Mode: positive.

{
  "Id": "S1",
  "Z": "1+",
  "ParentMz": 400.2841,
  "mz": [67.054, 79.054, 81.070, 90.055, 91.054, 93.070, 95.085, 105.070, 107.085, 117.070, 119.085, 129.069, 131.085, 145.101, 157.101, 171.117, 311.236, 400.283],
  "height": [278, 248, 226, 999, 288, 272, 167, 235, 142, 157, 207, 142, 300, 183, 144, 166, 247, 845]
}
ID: Composition C25H38NO3+; not identified further. Class: Carboxylic acids and derivatives. It comes off at 485 s.
Peak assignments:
  400.283 precursor
  311.236 C22H31O+ (C3H7NO2 lost)
  171.117 C13H15+
  157.101 C12H13+
  145.101 C11H13+
  131.085 C10H11+
  129.069 C10H9+
  119.085 C9H11+
  117.070 C9H9+
  107.085 C8H11+
  105.070 C8H9+
  95.085 C7H11+
  93.070 C7H9+
  91.054 C7H7+
  90.055 C3H8NO2+
  81.070 C6H9+
  79.054 C6H7+
  67.054 C5H7+

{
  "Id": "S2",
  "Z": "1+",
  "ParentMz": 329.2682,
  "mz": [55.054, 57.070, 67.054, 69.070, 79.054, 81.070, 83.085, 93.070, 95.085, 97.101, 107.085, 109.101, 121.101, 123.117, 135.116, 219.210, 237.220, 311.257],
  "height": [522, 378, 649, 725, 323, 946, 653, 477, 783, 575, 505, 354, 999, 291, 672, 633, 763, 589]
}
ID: Lipid MG 16:1 (C19H36O4, [M+H]+); chains and positions are not fixed. It comes off at 485 s.
Peak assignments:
  311.257 C19H35O3+ (H2O lost)
  237.220 C16H29O+ (C3H8O3 lost)
  219.210 C16H27+
  135.116 C10H15+
  123.117 C9H15+
  121.101 C9H13+
  109.101 C8H13+
  107.085 C8H11+
  97.101 C7H13+
  95.085 C7H11+
  93.070 C7H9+
  83.085 C6H11+
  81.070 C6H9+
  79.054 C6H7+
  69.070 C5H9+
  67.054 C5H7+
  57.070 C4H9+
  55.054 C4H7+

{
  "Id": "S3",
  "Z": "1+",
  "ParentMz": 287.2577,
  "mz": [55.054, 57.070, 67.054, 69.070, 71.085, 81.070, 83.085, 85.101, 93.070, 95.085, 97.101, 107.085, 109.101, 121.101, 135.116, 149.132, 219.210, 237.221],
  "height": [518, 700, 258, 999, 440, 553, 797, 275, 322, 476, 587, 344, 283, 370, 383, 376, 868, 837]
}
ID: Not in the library, but it fragments like 16-hydroxypalmitic acid (O=C(O)CCCCCCCCCCCCCCCO) offset by +14.0157 = +CH2. So [M+H]+ of C17H34O3. Likely change: one more CH2 (methylated form or homolog). It comes off at 486 s.
Peak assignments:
  237.221 C16H29O+ (CH6O2 lost)
  219.210 C16H27+ (CH8O3 lost)
  149.132 C11H17+
  135.116 C10H15+
  121.101 C9H13+
  109.101 C8H13+
  107.085 C8H11+
  97.101 C7H13+
  95.085 C7H11+
  93.070 C7H9+
  85.101 C6H13+
  83.085 C6H11+
  81.070 C6H9+
  71.085 C5H11+
  69.070 C5H9+
  67.054 C5H7+
  57.070 C4H9+
  55.054 C4H7+

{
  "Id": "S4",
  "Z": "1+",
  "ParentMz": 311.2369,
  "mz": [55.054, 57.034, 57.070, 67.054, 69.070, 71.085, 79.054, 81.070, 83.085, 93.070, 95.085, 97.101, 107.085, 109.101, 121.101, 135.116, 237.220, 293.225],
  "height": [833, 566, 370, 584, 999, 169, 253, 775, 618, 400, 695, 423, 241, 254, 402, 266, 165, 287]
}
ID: Tentative composition C22H31O+. May be an in-source fragment of S1. It comes off at 487 s.
Peak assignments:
  293.225 C22H29+ (H2O lost)
  135.116 C10H15+
  121.101 C9H13+
  109.101 C8H13+
  107.085 C8H11+
  97.101 C7H13+
  95.085 C7H11+
  93.070 C7H9+
  83.085 C6H11+
  81.070 C6H9+
  79.054 C6H7+
  71.085 C5H11+
  69.070 C5H9+
  67.054 C5H7+
  57.070 C4H9+
  57.034 C3H5O+
  55.054 C4H7+

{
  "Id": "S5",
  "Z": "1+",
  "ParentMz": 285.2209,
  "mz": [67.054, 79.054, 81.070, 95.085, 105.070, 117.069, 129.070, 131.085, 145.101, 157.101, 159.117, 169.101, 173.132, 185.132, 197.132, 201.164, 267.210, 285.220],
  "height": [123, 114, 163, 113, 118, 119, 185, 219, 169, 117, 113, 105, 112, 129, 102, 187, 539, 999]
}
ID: Composition C20H29O+; not identified further. Class: Fatty Acyls. It comes off at 493 s.
Peak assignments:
  285.220 precursor
  267.210 C20H27+ (H2O lost)
  201.164 C15H21+ (C5H8O lost)
  197.132 C15H17+ (C5H12O lost)
  185.132 C14H17+
  173.132 C13H17+
  169.101 C13H13+
  159.117 C12H15+
  157.101 C12H13+
  145.101 C11H13+
  131.085 C10H11+
  129.070 C10H9+
  117.069 C9H9+
  105.070 C8H9+
  95.085 C7H11+
  81.070 C6H9+
  79.054 C6H7+
  67.054 C5H7+

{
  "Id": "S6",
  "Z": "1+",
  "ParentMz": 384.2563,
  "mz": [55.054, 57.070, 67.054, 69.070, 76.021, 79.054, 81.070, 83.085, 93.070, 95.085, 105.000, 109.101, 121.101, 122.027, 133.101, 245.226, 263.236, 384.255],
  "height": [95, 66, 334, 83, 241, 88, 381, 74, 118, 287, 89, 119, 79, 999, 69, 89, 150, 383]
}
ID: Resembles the [M+H]+ spectrum of FA 18:2 amide of serine (m/z 368.2795); the precursor differs by +S -O. Likely C21H37NO3S, observed as [M+H]+. The link is tentative. It comes off at 497 s.
Peak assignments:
  384.255 precursor
  263.236 C18H31O+
  245.226 C18H29+
  133.101 C10H13+
  122.027 C3H8NO2S+
  121.101 C9H13+
  109.101 C8H13+
  95.085 C7H11+
  93.070 C7H9+
  83.085 C6H11+
  81.070 C6H9+
  79.054 C6H7+

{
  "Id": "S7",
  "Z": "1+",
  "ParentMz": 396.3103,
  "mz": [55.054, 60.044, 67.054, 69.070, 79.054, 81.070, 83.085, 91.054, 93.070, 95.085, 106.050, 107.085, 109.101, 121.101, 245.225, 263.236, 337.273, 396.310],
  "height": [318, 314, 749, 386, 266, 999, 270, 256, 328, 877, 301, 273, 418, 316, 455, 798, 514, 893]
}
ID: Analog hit: Neodihydroprotolichesterinic acid | CC1C(=O)OC(CCCCCCCCCC(C)(C)C)C1C(=O)O | [M+CH3CN+H]+ | delta +28.0313 | +C2H4. Ion C23H42NO4+, neutral C21H38O4. The link is tentative. It comes off at 498 s.
Peak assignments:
  396.310 precursor
  337.273 C21H37O3+ (C2H5NO lost)
  263.236 C18H31O+
  245.225 C18H29+
  121.101 C9H13+
  109.101 C8H13+
  107.085 C8H11+
  95.085 C7H11+
  93.070 C7H9+
  91.054 C7H7+
  83.085 C6H11+
  81.070 C6H9+
  79.054 C6H7+
  69.070 C5H9+
  67.054 C5H7+
  55.054 C4H7+

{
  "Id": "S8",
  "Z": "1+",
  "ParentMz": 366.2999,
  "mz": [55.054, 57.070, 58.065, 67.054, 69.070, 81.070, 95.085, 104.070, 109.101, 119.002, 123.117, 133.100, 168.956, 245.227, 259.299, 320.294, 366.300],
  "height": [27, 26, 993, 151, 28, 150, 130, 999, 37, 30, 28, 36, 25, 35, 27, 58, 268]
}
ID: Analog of FA 18:2 amide of norvaline; mass difference -14.0157, -CH2. Likely C22H39NO3, observed as [M+H]+. Most simply one CH2 fewer (demethylated form or lower homolog), position undetermined. Treat the relationship as a lead only. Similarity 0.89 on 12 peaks. It comes off at 499 s.
Peak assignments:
  366.300 precursor
  320.294 C21H38NO+ (CH2O2 lost)
  133.100 C10H13+
  123.117 C9H15+
  109.101 C8H13+
  104.070 C4H10NO2+
  95.085 C7H11+
  81.070 C6H9+
  69.070 C5H9+
  67.054 C5H7+
  58.065 C3H8N+
  57.070 C4H9+
  55.054 C4H7+

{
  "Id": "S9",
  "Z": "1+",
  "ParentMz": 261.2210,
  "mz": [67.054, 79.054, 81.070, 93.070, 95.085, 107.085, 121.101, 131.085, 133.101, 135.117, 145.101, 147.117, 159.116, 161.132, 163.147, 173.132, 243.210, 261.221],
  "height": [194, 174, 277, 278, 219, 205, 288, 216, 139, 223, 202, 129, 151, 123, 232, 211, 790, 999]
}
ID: Composition C18H29O+; not identified further. Class: Fatty Acyls. It comes off at 499 s.
Peak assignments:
  261.221 precursor
  243.210 C18H27+ (H2O lost)
  173.132 C13H17+ (C5H12O lost)
  163.147 C12H19+ (C6H10O lost)
  161.132 C12H17+
  159.116 C12H15+
  147.117 C11H15+
  145.101 C11H13+
  135.117 C10H15+
  133.101 C10H13+
  131.085 C10H11+
  121.101 C9H13+
  107.085 C8H11+
  95.085 C7H11+
  93.070 C7H9+
  81.070 C6H9+
  79.054 C6H7+
  67.054 C5H7+

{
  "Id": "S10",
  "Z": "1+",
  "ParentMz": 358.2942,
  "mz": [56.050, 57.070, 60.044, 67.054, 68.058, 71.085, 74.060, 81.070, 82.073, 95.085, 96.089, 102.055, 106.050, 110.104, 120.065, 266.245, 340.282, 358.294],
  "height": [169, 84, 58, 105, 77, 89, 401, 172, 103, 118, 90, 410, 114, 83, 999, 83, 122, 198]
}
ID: C20H39NO4, [M+H]+: Thr-C16:0 or an isomer (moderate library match). CCCCCCCCCCCCCCCC(=O)NC(C(=O)O)C(C)O Alternative with the same formula: CCCCCCCCCCCCCCCC(=O)NC(CCO)C(=O)O. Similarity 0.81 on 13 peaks. It comes off at 500 s.
Peak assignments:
  358.294 precursor
  120.065 C4H10NO3+
  102.055 C4H8NO2+
  95.085 C7H11+
  81.070 C6H9+
  74.060 C3H8NO+
  71.085 C5H11+
  67.054 C5H7+
  57.070 C4H9+
  56.050 C3H6N+

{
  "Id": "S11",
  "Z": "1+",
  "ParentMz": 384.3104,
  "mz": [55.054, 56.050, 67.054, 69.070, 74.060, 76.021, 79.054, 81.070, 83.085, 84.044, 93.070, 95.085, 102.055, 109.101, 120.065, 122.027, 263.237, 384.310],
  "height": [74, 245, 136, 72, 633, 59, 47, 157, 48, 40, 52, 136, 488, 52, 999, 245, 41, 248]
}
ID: Composition C22H42NO4+; not identified further. Class: Carboxylic acids and derivatives. It comes off at 501 s.
Peak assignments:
  384.310 precursor
  263.237 C18H31O+
  120.065 C4H10NO3+
  109.101 C8H13+
  102.055 C4H8NO2+
  95.085 C7H11+
  93.070 C7H9+
  83.085 C6H11+
  81.070 C6H9+
  79.054 C6H7+
  74.060 C3H8NO+
  69.070 C5H9+
  67.054 C5H7+
  56.050 C3H6N+
  55.054 C4H7+

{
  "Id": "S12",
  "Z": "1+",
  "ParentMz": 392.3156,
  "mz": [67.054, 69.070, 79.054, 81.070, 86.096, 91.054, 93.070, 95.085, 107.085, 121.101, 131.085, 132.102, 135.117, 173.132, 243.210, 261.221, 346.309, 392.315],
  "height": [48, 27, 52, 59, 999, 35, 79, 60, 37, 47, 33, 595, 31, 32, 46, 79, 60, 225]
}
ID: C24H42NO3+; most likely C24H41NO3 as [M+H]+. No structure assigned. It comes off at 501 s.
Peak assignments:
  392.315 precursor
  346.309 C23H40NO+ (CH2O2 lost)
  261.221 C18H29O+
  243.210 C18H27+
  132.102 C6H14NO2+
  121.101 C9H13+
  95.085 C7H11+
  93.070 C7H9+
  86.096 C5H12N+
  81.070 C6H9+
  79.054 C6H7+
  67.054 C5H7+

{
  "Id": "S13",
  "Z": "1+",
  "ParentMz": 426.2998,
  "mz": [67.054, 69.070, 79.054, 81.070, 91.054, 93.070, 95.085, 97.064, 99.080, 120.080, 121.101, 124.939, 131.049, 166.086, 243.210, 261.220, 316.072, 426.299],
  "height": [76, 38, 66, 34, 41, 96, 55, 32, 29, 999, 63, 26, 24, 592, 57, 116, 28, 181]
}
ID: [M+H]+ of FA 18:3 amide of phenylalanine, C27H39NO3; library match, given at the level the spectrum supports. The chain is known only by its carbons and double bonds. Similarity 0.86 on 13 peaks. It comes off at 504 s.
Peak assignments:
  426.299 precursor
  261.220 C18H29O+
  243.210 C18H27+
  166.086 C9H12NO2+
  131.049 C9H7O+
  121.101 C9H13+
  120.080 C8H10N+
  95.085 C7H11+
  93.070 C7H9+
  91.054 C7H7+
  81.070 C6H9+
  79.054 C6H7+
  69.070 C5H9+
  67.054 C5H7+

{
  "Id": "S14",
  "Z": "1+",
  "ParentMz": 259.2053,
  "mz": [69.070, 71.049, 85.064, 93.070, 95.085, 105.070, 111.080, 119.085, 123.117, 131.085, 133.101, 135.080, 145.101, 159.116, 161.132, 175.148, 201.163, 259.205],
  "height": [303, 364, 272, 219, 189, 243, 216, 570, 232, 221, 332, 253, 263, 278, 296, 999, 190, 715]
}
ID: Composition C18H27O+; not identified further. Class: Prenol lipids. It comes off at 504 s.
Peak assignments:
  259.205 precursor
  201.163 C15H21+ (C3H6O lost)
  175.148 C13H19+ (C5H8O lost)
  161.132 C12H17+ (C6H10O lost)
  159.116 C12H15+
  145.101 C11H13+
  135.080 C9H11O+
  133.101 C10H13+
  131.085 C10H11+
  123.117 C9H15+
  119.085 C9H11+
  111.080 C7H11O+
  105.070 C8H9+
  95.085 C7H11+
  93.070 C7H9+
  85.064 C5H9O+
  71.049 C4H7O+
  69.070 C5H9+

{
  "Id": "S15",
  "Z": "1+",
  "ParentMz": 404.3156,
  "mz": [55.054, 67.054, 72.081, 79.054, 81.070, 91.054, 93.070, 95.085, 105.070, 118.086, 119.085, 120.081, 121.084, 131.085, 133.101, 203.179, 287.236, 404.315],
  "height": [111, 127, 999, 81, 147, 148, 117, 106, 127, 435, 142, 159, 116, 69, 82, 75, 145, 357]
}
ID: C25H42NO3+; most likely C25H41NO3 as [M+H]+. No structure assigned. It comes off at 506 s.
Peak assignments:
  404.315 precursor
  287.236 C20H31O+
  203.179 C15H23+
  133.101 C10H13+
  131.085 C10H11+
  120.081 C8H10N+
  119.085 C9H11+
  118.086 C5H12NO2+
  105.070 C8H9+
  95.085 C7H11+
  93.070 C7H9+
  91.054 C7H7+
  81.070 C6H9+
  79.054 C6H7+
  72.081 C4H10N+
  67.054 C5H7+
  55.054 C4H7+

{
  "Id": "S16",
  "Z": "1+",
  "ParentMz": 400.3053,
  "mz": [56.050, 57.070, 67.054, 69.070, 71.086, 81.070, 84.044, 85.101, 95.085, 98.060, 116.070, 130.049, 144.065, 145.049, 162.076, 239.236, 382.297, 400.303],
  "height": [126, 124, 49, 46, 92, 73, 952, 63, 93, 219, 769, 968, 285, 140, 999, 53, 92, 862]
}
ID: C22H42NO5+; most likely C22H41NO5 as [M+H]+. No structure assigned. Class: Carboxylic acids and derivatives. It comes off at 507 s.
Candidates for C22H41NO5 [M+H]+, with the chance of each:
  2-(hexadecanoylamino)-5-methoxy-5-oxopentanoic acid, CCCCCCCCCCCCCCCC(=O)NC(CCC(=O)OC)C(=O)O (13%)
  aminoadipic acid-C16:0, CCCCCCCCCCCCCCCC(=O)NC(CCCC(=O)O)C(=O)O (in silico) (3%)
  not listed (84%)
Peak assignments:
  400.303 precursor
  239.236 C16H31O+
  162.076 C6H12NO4+
  145.049 C6H9O4+
  144.065 C6H10NO3+
  130.049 C5H8NO3+
  116.070 C5H10NO2+
  98.060 C5H8NO+
  95.085 C7H11+
  85.101 C6H13+
  84.044 C4H6NO+
  81.070 C6H9+
  71.086 C5H11+
  69.070 C5H9+
  67.054 C5H7+
  57.070 C4H9+
  56.050 C3H6N+

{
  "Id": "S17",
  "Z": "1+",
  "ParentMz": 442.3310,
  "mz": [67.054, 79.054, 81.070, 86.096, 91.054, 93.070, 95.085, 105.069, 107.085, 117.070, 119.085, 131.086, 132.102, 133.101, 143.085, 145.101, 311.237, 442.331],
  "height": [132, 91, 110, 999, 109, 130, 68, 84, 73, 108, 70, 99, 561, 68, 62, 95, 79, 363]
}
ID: C28H44NO3+; most likely C28H43NO3 as [M+H]+. No structure assigned. Class: Carboxylic acids and derivatives. It comes off at 510 s.
Peak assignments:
  442.331 precursor
  311.237 C22H31O+
  145.101 C11H13+
  143.085 C11H11+
  133.101 C10H13+
  132.102 C6H14NO2+
  131.086 C10H11+
  119.085 C9H11+
  117.070 C9H9+
  107.085 C8H11+
  105.069 C8H9+
  95.085 C7H11+
  93.070 C7H9+
  91.054 C7H7+
  86.096 C5H12N+
  81.070 C6H9+
  79.054 C6H7+
  67.054 C5H7+

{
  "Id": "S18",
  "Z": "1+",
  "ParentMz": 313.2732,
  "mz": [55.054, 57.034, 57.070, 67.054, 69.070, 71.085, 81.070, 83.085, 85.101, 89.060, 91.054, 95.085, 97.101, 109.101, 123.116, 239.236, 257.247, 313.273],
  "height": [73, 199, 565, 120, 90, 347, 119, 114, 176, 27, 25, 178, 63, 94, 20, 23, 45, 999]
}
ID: Composition C19H37O3+; not identified further. Class: Glycerolipids. It comes off at 514 s.
Peak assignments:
  313.273 precursor
  257.247 C16H33O2+ (C3H4O lost)
  239.236 C16H31O+ (C3H6O2 lost)
  109.101 C8H13+
  97.101 C7H13+
  95.085 C7H11+
  91.054 C7H7+
  85.101 C6H13+
  83.085 C6H11+
  81.070 C6H9+
  71.085 C5H11+
  69.070 C5H9+
  67.054 C5H7+
  57.070 C4H9+
  57.034 C3H5O+
  55.054 C4H7+

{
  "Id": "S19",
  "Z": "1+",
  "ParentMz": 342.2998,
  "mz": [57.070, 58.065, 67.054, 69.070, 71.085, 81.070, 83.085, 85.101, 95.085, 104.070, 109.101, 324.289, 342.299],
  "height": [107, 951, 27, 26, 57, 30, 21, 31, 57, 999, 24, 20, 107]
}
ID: C20H40NO3+; most likely C20H39NO3 as [M+H]+. No structure assigned. Class: Carboxylic acids and derivatives. It comes off at 514 s.
Peak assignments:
  342.299 precursor
  104.070 C4H10NO2+
  95.085 C7H11+
  71.085 C5H11+
  58.065 C3H8N+
  57.070 C4H9+

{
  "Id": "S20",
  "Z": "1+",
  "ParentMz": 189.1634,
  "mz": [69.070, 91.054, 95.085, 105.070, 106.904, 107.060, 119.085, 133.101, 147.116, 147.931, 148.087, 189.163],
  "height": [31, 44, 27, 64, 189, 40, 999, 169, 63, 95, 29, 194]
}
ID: Composition C14H21+; not identified further. It comes off at 515 s.
Peak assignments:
  189.163 precursor
  147.116 C11H15+ (C3H6 lost)
  133.101 C10H13+ (C4H8 lost)
  119.085 C9H11+ (C5H10 lost)
  105.070 C8H9+ (C6H12 lost)
  91.054 C7H7+ (C7H14 lost)

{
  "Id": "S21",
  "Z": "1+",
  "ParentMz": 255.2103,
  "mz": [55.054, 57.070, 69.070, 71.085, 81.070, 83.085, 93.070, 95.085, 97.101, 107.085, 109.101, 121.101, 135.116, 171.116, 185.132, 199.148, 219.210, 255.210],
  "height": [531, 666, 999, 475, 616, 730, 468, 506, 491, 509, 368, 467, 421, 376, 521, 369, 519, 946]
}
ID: Tentative composition C19H27+. It comes off at 516 s.
Peak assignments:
  255.210 precursor
  199.148 C15H19+ (C4H8 lost)
  185.132 C14H17+ (C5H10 lost)
  171.116 C13H15+ (C6H12 lost)
  135.116 C10H15+
  121.101 C9H13+
  109.101 C8H13+
  107.085 C8H11+
  97.101 C7H13+
  95.085 C7H11+
  93.070 C7H9+
  83.085 C6H11+
  81.070 C6H9+
  71.085 C5H11+
  69.070 C5H9+
  57.070 C4H9+
  55.054 C4H7+

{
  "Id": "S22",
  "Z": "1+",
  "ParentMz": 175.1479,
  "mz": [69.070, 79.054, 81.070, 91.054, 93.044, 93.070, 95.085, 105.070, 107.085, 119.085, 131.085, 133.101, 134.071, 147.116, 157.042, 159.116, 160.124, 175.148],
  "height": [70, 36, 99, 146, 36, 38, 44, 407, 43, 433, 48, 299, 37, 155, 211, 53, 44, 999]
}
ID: Composition C13H19+; not identified further. It comes off at 516 s.
Candidates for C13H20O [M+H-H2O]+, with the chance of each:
  2,5,5-trimethyl-1,3,6,7-tetrahydronaphthalen-2-ol, CC1(O)CC=C2C(=CCCC2(C)C)C1 (12%)
  CC1=CC2=CC(O)CC(C)(C)C2CC1 (in silico) (3%)
  not listed (85%)
Peak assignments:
  175.148 precursor
  160.124 C12H16+•
  159.116 C12H15+ (CH4 lost)
  147.116 C11H15+ (C2H4 lost)
  133.101 C10H13+ (C3H6 lost)
  131.085 C10H11+ (C3H8 lost)
  119.085 C9H11+ (C4H8 lost)
  107.085 C8H11+ (C5H8 lost)
  105.070 C8H9+ (C5H10 lost)
  95.085 C7H11+ (C6H8 lost)
  93.070 C7H9+ (C6H10 lost)
  91.054 C7H7+ (C6H12 lost)
  81.070 C6H9+ (C7H10 lost)
  79.054 C6H7+ (C7H12 lost)
  69.070 C5H9+

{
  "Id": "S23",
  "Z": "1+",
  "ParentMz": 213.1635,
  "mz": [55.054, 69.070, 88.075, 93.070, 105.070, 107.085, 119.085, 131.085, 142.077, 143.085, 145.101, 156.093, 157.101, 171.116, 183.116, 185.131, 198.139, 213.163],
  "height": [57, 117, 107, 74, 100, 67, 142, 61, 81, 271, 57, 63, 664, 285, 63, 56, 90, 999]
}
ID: Composition C16H21+; not identified further. It comes off at 517 s.
Peak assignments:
  213.163 precursor
  198.139 C15H18+•
  185.131 C14H17+ (C2H4 lost)
  183.116 C14H15+ (C2H6 lost)
  171.116 C13H15+ (C3H6 lost)
  157.101 C12H13+ (C4H8 lost)
  145.101 C11H13+ (C5H8 lost)
  143.085 C11H11+ (C5H10 lost)
  142.077 C11H10+•
  131.085 C10H11+ (C6H10 lost)
  119.085 C9H11+ (C7H10 lost)
  107.085 C8H11+
  105.070 C8H9+
  93.070 C7H9+
  69.070 C5H9+
  55.054 C4H7+

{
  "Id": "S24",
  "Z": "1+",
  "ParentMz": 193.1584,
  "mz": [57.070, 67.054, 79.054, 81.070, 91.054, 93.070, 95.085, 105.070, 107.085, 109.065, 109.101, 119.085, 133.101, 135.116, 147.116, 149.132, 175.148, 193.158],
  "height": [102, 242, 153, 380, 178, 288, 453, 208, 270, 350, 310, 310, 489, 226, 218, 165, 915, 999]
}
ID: Composition C13H21O+; not identified further. It comes off at 518 s.
Peak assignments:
  193.158 precursor
  175.148 C13H19+ (H2O lost)
  149.132 C11H17+ (C2H4O lost)
  147.116 C11H15+ (C2H6O lost)
  135.116 C10H15+ (C3H6O lost)
  133.101 C10H13+ (C3H8O lost)
  119.085 C9H11+ (C4H10O lost)
  109.101 C8H13+ (C5H8O lost)
  109.065 C7H9O+ (C6H12 lost)
  107.085 C8H11+ (C5H10O lost)
  105.070 C8H9+ (C5H12O lost)
  95.085 C7H11+ (C6H10O lost)
  93.070 C7H9+
  91.054 C7H7+
  81.070 C6H9+
  79.054 C6H7+
  67.054 C5H7+
  57.070 C4H9+

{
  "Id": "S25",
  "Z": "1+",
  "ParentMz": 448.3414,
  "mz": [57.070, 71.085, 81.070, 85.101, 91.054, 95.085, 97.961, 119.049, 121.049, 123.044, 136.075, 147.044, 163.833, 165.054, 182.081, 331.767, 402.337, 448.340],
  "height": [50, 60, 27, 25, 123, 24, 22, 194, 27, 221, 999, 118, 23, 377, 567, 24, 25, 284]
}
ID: [M+H]+ of C27H45NO4; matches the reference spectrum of c1cc(O)ccc1CC(NC(=O)CCCCCCCCCCCCCCCCC)C(=O)O. Branching and double-bond position are not determined by this spectrum. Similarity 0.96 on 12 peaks. It comes off at 523 s.
Peak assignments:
  448.340 precursor
  402.337 C26H44NO2+ (CH2O2 lost)
  182.081 C9H12NO3+
  165.054 C9H9O3+
  147.044 C9H7O2+
  136.075 C8H10NO+
  123.044 C7H7O2+
  119.049 C8H7O+
  95.085 C7H11+
  91.054 C7H7+
  85.101 C6H13+
  81.070 C6H9+
  71.085 C5H11+

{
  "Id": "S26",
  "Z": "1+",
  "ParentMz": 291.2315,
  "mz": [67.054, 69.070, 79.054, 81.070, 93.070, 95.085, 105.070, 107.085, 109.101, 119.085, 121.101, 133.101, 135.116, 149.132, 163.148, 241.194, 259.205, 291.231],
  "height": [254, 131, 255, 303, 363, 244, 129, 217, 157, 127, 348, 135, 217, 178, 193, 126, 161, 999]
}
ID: Composition C19H31O2+; not identified further. It comes off at 524 s.
Peak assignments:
  291.231 precursor
  259.205 C18H27O+ (CH4O lost)
  241.194 C18H25+ (CH6O2 lost)
  163.148 C12H19+
  149.132 C11H17+
  135.116 C10H15+
  133.101 C10H13+
  121.101 C9H13+
  119.085 C9H11+
  109.101 C8H13+
  107.085 C8H11+
  105.070 C8H9+
  95.085 C7H11+
  93.070 C7H9+
  81.070 C6H9+
  79.054 C6H7+
  69.070 C5H9+
  67.054 C5H7+

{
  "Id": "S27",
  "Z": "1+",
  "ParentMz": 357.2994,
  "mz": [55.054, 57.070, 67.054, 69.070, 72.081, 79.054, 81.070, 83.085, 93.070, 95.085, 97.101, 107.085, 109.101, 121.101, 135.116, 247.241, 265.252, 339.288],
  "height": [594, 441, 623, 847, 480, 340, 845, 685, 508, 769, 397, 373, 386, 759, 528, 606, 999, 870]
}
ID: Lipid MG 18:1 (C21H40O4, [M+H]+); chains and positions are not fixed. It comes off at 528 s.
Peak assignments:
  339.288 C21H39O3+ (H2O lost)
  265.252 C18H33O+ (C3H8O3 lost)
  247.241 C18H31+
  135.116 C10H15+
  121.101 C9H13+
  109.101 C8H13+
  107.085 C8H11+
  97.101 C7H13+
  95.085 C7H11+
  93.070 C7H9+
  83.085 C6H11+
  81.070 C6H9+
  79.054 C6H7+
  69.070 C5H9+
  67.054 C5H7+
  57.070 C4H9+
  55.054 C4H7+

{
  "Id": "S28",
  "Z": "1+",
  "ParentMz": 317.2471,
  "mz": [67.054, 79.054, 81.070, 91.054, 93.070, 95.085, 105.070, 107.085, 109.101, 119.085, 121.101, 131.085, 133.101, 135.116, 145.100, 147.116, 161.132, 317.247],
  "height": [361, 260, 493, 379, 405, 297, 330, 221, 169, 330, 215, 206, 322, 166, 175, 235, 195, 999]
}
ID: Composition C21H33O2+; not identified further. It comes off at 533 s.
Peak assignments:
  317.247 precursor
  161.132 C12H17+
  147.116 C11H15+
  145.100 C11H13+
  135.116 C10H15+
  133.101 C10H13+
  131.085 C10H11+
  121.101 C9H13+
  119.085 C9H11+
  109.101 C8H13+
  107.085 C8H11+
  105.070 C8H9+
  95.085 C7H11+
  93.070 C7H9+
  91.054 C7H7+
  81.070 C6H9+
  79.054 C6H7+
  67.054 C5H7+

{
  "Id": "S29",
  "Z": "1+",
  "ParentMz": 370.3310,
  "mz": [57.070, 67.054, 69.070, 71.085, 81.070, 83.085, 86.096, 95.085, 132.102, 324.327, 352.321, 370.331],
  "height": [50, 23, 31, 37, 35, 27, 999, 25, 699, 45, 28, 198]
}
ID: C22H44NO3+; most likely C22H43NO3 as [M+H]+. No structure assigned. Class: Carboxylic acids and derivatives. It comes off at 534 s.
Candidates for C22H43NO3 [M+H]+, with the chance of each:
  Leu-C16:0, CCCCCCCCCCCCCCCC(=O)NC(CC(C)C)C(=O)O (30%)
  N-Palmitoyl isoleucine, CCCCCCCCCCCCCCCC(=O)NC(C(=O)O)C(C)CC (9%)
  not listed (61%)
Peak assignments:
  370.331 precursor
  132.102 C6H14NO2+
  86.096 C5H12N+
  57.070 C4H9+

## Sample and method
Source: Mus musculus
MS platform: Q Exactive
Study: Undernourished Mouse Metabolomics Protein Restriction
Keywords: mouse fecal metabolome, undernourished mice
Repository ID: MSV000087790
